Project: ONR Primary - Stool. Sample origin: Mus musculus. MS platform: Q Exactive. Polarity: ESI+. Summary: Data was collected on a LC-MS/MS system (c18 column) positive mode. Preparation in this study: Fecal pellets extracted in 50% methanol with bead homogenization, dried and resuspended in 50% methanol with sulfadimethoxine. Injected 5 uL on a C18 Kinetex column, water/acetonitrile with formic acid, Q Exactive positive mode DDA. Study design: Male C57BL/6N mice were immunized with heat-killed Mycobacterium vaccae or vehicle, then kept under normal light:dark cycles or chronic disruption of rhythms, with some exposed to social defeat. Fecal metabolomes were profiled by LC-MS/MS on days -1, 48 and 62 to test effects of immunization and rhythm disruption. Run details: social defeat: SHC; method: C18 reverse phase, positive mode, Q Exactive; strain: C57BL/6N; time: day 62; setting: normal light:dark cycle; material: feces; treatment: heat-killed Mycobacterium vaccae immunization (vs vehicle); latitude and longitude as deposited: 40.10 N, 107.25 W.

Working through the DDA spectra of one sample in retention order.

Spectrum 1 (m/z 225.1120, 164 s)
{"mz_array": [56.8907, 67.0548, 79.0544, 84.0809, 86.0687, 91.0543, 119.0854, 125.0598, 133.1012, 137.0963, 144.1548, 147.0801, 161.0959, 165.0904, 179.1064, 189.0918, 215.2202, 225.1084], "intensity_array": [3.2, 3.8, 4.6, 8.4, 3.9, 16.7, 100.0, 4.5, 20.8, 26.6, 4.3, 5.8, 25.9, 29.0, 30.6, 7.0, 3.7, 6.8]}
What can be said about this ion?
Assigned ions: 179.1064 C11H15O2+, 165.0904 C10H13O2+, 161.0959 C11H13O+, 137.0963 C9H13O+, 133.1012 C10H13+, 119.0854 C9H11+. Ion C12H17O4+, likely [M+H]+ of C12H16O4; structure open.

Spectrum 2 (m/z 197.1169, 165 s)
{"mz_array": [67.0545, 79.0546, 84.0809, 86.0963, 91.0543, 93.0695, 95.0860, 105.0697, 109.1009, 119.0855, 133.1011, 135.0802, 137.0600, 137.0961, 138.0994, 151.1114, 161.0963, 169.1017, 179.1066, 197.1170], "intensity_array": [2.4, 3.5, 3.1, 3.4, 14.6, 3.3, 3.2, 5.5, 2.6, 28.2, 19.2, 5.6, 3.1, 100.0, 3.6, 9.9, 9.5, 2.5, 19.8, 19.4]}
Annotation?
Fragment formulas: 137.0961 C9H13O+, 119.0855 C9H11+. Composition C11H17O3+; not identified further.

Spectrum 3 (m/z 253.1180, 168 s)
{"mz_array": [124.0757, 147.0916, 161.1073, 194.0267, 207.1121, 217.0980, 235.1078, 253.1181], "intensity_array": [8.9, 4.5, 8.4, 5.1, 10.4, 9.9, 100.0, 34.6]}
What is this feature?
Assigned ions: 235.1078 C12H15N2O3+, 207.1121 C11H15N2O2+. Ion C12H17N2O4+, likely [M+H]+ of C12H16N2O4; structure open.
Possible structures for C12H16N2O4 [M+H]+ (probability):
3-ethyl-2,5-pyrazinedipropanoic acid, CCc1nc(CCC(=O)O)cnc1CCC(=O)O (0.32)
Cc1nc(CCC(=O)O)c(C)nc1CCC(=O)O (0.13)
OCC1Cc2nc3c(nc2CO1)C(CO)OCC3 (0.05)
not listed (0.50)

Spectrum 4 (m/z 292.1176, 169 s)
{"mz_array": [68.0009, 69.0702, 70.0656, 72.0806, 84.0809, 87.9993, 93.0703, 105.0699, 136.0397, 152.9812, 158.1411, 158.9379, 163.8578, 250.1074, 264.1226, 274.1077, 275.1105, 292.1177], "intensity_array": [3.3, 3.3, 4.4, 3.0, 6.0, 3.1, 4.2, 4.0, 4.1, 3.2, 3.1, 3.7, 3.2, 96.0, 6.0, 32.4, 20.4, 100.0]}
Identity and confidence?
Assigned ions: 274.1077 C15H16NO4+, 250.1074 C13H16NO4+. Composition C15H18NO5+; not identified further.

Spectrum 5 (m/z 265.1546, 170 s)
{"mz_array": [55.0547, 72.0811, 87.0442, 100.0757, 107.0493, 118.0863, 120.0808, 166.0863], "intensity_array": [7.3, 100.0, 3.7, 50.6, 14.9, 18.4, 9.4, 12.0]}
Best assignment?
Ion C14H21N2O3+, likely [M+H]+ of C14H20N2O3; structure open. Class: Carboxylic acids and derivatives.
Possible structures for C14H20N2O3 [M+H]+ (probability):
Valylphenylalanine, CC(C)C(N)C(=O)NC(Cc1ccccc1)C(=O)O (0.39)
not listed (0.61)

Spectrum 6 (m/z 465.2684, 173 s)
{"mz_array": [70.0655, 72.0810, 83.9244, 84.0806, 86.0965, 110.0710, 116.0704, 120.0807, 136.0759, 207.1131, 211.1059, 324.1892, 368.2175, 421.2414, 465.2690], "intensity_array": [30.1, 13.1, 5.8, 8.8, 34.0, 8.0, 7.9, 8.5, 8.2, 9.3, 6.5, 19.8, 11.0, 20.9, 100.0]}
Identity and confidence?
Fragments: 86.0965 C5H12N+, 70.0655 C4H8N+. Ion C21H38N4NaO6+, likely [M+Na]+ of C21H38N4O6; structure open.

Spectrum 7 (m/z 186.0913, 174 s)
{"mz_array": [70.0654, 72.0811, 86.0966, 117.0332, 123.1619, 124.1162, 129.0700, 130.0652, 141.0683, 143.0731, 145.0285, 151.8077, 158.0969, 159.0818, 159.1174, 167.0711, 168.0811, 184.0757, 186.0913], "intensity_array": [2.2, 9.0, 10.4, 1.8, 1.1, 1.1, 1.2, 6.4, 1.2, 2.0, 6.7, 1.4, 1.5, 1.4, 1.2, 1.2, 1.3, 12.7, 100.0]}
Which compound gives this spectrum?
Main product ions: 130.0652 C9H8N+, 117.0332 C8H5O+, 70.0654 C4H8N+. Formula only (level 4): C12H11NO, [M+H]+.

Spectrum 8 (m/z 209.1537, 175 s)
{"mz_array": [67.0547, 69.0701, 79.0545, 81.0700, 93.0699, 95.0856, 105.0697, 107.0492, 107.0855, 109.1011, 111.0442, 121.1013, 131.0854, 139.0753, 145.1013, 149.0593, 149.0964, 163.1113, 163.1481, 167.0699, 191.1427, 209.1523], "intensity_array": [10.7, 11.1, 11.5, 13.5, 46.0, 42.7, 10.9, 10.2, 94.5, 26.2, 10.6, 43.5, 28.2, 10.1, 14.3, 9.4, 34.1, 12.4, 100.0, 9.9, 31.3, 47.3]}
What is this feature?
Main product ions: 163.1481 C12H19+, 121.1013 C9H13+, 107.0855 C8H11+, 93.0699 C7H9+. Composition C13H21O2+; not identified further.

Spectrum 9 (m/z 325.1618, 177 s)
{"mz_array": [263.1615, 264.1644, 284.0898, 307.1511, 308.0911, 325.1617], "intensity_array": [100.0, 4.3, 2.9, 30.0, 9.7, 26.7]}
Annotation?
Fragments: 307.1511 C15H24NaO5+, 263.1615 C14H24NaO3+. Ion C15H26NaO6+, likely [M+Na]+ of C15H26O6; structure open.

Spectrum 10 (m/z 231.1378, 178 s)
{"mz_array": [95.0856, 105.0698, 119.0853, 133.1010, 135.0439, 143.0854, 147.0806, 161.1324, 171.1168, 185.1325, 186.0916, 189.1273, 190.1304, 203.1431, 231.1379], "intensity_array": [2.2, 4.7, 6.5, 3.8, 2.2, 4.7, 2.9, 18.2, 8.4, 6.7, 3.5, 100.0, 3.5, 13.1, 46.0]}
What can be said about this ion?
Fragment formulas: 203.1431 C14H19O+, 189.1273 C13H17O+, 171.1168 C13H15+, 161.1324 C12H17+. Composition C15H19O2+; not identified further.

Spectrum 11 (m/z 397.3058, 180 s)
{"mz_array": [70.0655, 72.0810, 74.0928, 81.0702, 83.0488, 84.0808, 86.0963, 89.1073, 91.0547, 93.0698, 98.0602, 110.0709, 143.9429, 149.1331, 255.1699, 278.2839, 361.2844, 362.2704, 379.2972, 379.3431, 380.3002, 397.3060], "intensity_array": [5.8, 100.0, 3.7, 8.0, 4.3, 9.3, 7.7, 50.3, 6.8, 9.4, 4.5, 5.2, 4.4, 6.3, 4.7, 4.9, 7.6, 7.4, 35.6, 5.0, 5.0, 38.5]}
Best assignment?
Assigned ions: 379.2972 C22H39N2O3+, 89.1073 C4H13N2+, 72.0810 C4H10N+. Ion C22H41N2O4+, likely [M+H]+ of C22H40N2O4; structure open.

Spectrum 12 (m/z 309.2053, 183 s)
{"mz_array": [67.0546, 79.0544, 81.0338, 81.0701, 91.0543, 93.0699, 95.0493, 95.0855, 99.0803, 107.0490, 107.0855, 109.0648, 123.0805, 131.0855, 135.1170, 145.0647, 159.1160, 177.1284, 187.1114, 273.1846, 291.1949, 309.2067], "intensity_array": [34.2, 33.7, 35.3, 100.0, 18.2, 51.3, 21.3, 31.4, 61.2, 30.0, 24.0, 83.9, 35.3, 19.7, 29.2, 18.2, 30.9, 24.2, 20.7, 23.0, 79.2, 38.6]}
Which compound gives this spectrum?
Main product ions: 109.0648 C7H9O+, 81.0701 C6H9+. Composition C18H29O4+; not identified further.

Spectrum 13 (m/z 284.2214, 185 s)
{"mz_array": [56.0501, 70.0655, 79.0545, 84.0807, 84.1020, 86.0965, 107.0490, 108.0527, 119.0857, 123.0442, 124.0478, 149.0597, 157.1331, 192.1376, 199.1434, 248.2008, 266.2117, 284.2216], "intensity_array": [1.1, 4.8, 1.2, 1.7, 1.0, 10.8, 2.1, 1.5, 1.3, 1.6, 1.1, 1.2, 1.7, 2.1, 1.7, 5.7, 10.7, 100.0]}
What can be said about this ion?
Assigned ions: 266.2117 C16H28NO2+, 86.0965 C5H12N+. Composition C16H30NO3+; not identified further.

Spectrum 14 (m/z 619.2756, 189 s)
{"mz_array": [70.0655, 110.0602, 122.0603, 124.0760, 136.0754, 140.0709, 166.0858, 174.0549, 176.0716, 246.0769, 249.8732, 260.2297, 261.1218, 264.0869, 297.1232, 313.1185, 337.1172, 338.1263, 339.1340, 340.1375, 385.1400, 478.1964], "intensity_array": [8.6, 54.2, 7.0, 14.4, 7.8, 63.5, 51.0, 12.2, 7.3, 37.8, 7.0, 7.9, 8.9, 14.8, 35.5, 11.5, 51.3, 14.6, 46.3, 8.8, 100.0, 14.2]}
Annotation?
Fragment formulas: 385.1400 C20H21N2O6+, 339.1340 C19H19N2O4+, 337.1172 C19H17N2O4+, 166.0858 C9H12NO2+, 140.0709 C7H10NO2+, 110.0602 C6H8NO+. Ion C33H39N4O8+, likely [M+H]+ of C33H38N4O8; structure open. Class: Tetrapyrroles and derivatives.

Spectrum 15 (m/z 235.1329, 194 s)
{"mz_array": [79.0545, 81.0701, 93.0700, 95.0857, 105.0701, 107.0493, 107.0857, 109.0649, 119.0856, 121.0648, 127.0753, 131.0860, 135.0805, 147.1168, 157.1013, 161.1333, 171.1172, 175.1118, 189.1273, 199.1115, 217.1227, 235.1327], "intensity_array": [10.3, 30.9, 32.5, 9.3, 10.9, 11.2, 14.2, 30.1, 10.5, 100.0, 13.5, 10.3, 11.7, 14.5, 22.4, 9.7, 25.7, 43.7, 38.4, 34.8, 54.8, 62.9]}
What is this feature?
Fragments: 217.1227 C14H17O2+, 199.1115 C14H15O+, 189.1273 C13H17O+, 175.1118 C12H15O+, 121.0648 C8H9O+, 93.0700 C7H9+. Composition C14H19O3+; not identified further.

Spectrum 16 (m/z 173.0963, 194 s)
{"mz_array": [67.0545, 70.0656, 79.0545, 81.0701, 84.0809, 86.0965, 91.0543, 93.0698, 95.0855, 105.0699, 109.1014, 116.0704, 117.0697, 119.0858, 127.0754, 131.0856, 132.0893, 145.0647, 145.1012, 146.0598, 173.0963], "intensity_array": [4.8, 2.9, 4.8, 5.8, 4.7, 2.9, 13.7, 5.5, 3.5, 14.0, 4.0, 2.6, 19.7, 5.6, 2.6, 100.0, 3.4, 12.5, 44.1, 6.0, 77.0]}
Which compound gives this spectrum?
Fragment formulas: 145.1012 C11H13+, 131.0856 C10H11+, 117.0697 C9H9+, 105.0699 C8H9+. Composition C12H13O+; not identified further.

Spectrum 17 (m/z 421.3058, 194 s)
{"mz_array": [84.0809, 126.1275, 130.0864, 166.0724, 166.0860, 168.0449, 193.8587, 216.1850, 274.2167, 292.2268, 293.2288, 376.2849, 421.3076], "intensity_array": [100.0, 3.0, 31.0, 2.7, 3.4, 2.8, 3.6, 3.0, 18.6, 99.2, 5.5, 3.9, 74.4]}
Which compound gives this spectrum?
Peaks explained: 292.2268 C18H30NO2+, 274.2167 C18H28NO+, 130.0864 C6H12NO2+, 84.0809 C5H10N+. Tentative composition C24H41N2O4+.

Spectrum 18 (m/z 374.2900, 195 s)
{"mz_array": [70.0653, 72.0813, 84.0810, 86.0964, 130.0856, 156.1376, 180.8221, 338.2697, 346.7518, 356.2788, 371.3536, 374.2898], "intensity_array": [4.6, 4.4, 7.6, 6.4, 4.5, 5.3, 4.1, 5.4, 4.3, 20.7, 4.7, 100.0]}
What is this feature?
Assigned ions: 356.2788 C20H38NO4+, 338.2697 C20H36NO3+, 86.0964 C5H12N+, 84.0810 C5H10N+. Ion C20H40NO5+, likely [M+H]+ of C20H39NO5; structure open.
Possible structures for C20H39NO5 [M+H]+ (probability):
CC1CC(C)C(=O)OCC(C)(O)C(O)C(C)N(C)CC(C)CC(C)(O)C1 (0.26)
CCC1OC(=O)C(C)CCCC(O)CC(C)CN(C)C(C)C(O)C1(C)O (0.11)
CCC1OC(=O)C(C)CC(C)CC(C)(O)CCCN(C)C(C)C(O)C1O (0.08)
CCC1OC(=O)C(C)CCCC(C)(O)CCCN(C)C(C)C(O)C1(C)O (0.08)
CC1NC(CCC(O)CCCCCCCCC(O)CC(=O)O)CCC1O (in silico) (0.03)
not listed (0.44)

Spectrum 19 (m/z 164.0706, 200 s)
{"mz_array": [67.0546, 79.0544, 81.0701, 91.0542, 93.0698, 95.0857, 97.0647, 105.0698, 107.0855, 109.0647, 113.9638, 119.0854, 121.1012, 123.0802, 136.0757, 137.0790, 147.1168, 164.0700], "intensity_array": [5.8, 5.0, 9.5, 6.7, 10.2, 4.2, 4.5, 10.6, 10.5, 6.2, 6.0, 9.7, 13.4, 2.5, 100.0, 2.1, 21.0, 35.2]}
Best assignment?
Main product ions: 136.0757 C8H10NO+, 105.0698 C8H9+. Composition C9H10NO2+; not identified further.
Possible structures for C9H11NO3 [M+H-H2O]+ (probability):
Tyrosine, NC(Cc1ccc(O)cc1)C(=O)O (0.15)
2-(2-imino-6-oxocyclohexylidene)propanoic acid, CC(C(=O)O)=C1C(=N)CCCC1=O (0.05)
CC(=O)c1c(CO)cnc(C)c1O (0.04)
3-Hydroxyphenylalanine, NC(Cc1cccc(O)c1)C(=O)O (0.03)
not listed (0.73)

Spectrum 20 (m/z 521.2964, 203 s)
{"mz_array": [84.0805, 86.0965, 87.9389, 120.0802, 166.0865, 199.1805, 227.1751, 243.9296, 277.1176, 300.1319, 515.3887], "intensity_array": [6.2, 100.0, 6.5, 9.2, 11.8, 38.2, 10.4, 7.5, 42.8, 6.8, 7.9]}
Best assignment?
Peaks explained: 277.1176 C14H17N2O4+, 199.1805 C11H23N2O+, 166.0865 C9H12NO2+, 86.0965 C5H12N+. Ion C26H41N4O7+, likely [M+H]+ of C26H40N4O7; structure open.
Possible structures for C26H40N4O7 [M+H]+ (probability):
CCC(C)C(N)C(=O)NC(C(=O)NC(CCC(=O)O)C(=O)NC(Cc1ccccc1)C(=O)O)C(C)CC (in silico) (0.11)
CCC(C)C(N)C(=O)NC(CC(C)C)C(=O)NC(CCC(=O)O)C(=O)NC(Cc1ccccc1)C(=O)O (in silico) (0.04)
CCC(C)C(NC(=O)C(N)CC(C)C)C(=O)NC(CCC(=O)O)C(=O)NC(Cc1ccccc1)C(=O)O (in silico) (0.04)
not listed (0.81)

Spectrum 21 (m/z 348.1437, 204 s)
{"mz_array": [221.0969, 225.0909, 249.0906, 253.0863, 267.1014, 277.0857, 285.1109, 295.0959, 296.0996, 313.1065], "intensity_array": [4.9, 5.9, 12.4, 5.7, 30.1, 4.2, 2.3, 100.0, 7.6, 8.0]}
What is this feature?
Assigned ions: 313.1065 C18H17O5+, 295.0959 C18H15O4+, 267.1014 C17H15O3+, 253.0863 C16H13O3+, 249.0906 C17H13O2+, 225.0909 C15H13O2+. Composition C18H22NO6+; not identified further.

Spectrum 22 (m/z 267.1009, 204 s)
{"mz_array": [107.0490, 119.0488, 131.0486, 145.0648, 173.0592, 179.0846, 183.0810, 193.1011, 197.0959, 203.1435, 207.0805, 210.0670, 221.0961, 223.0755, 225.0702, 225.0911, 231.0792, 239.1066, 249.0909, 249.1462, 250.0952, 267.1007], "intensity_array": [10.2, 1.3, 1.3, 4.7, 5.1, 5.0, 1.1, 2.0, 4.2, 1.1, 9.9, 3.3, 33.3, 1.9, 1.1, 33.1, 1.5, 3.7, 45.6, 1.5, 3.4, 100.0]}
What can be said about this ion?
Assigned ions: 249.0909 C17H13O2+, 225.0911 C15H13O2+, 221.0961 C16H13O+. Composition C17H15O3+; not identified further.

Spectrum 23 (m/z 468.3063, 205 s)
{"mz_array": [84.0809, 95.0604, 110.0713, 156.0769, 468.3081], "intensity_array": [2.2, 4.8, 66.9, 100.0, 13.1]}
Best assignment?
Fragment formulas: 156.0769 C6H10N3O2+, 110.0713 C5H8N3+. Composition C24H42N3O6+; not identified further. Class: Carboxylic acids and derivatives.

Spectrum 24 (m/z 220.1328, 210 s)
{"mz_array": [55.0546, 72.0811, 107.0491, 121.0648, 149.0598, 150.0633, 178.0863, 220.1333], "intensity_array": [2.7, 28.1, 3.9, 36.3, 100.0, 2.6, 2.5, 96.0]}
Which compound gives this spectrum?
Fragments: 149.0598 C9H9O2+, 121.0648 C8H9O+, 72.0811 C4H10N+. Composition C13H18NO2+; not identified further.

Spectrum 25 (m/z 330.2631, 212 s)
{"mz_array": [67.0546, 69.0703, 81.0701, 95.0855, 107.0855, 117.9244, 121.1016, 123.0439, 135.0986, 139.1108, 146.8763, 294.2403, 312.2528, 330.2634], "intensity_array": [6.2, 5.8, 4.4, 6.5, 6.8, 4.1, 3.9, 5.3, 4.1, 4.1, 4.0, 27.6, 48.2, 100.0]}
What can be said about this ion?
Composition C18H36NO4+; not identified further.
